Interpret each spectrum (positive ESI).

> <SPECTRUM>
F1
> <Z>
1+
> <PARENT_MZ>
203.1063
60.045:0.38|114.055:0.17|128.062:0.14 <C10H8+•>|143.086:0.48 <C11H11+ loss of C2H4O2>|151.070:0.21|171.080:0.62 <C12H11O+ loss of CH4O>|174.067:0.21 <C11H10O2+•>|175.075:0.33 <C11H11O2+ loss of C2H4>
188.083:0.27 <C12H12O2+•>|203.106:1.00 <C13H15O2+ precursor>
Interpretation: Ion formula C13H15O2+; adduct and structure open. RT = 2.2 min

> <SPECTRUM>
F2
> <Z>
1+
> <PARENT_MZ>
639.3235
86.096:0.32 <C5H12N+>|116.071:1.00 <C5H10NO2+>|120.081:0.66 <C8H10N+>|251.139:0.38 <C13H19N2O3+>|263.139:0.97 <C14H19N2O3+>|265.154:0.54 <C14H21N2O3+>|293.149:0.32 <C15H21N2O4+>|295.164:0.75 <C15H23N2O4+>
313.175:0.38 <C15H25N2O5+>|323.160:0.46 <C16H23N2O5+>
Interpretation: C30H47N4O11+; most likely C30H46N4O11 as [M+H]+. No structure assigned. Likely class: Carboxylic acids and derivatives. RT = 2.1 min.
Possible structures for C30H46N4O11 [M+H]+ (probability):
- CC(C)CC(NC(=O)C(NCC(=O)C(O)C(O)C(O)CO)C(C)O)C(=O)NC(Cc1ccccc1)C(=O)N1CCCC1C(=O)O (in silico) (18%)
- none of these (82%)

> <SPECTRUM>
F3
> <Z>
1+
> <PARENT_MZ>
304.2109
86.096:1.00 <C5H12N+>|88.039:0.30 <C3H6NO2+>|95.085:0.17 <C7H11+>|128.107:0.69 <C7H14NO+>|132.102:0.71 <C6H14NO2+>|174.112:0.39 <C8H16NO3+>|240.196:0.16 <C14H26NO2+ loss of CH2O2 + H2O>|258.206:0.46 <C14H28NO3+ loss of CH2O2>
268.190:0.20 <C15H26NO3+ loss of 2 H2O>|304.213:0.33 <C15H30NO5+ precursor>
Interpretation: C15H30NO5+; most likely C15H29NO5 as [M+H]+. No structure assigned. Likely class: Carboxylic acids and derivatives. RT = 2.3 min

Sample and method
Source given for the study: environmental samples
Mass spectrometer: Q Exactive
Preparation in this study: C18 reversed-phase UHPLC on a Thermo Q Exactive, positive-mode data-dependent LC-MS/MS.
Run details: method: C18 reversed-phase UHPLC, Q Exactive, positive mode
Study: EMP 500 Metabolomics
Keywords: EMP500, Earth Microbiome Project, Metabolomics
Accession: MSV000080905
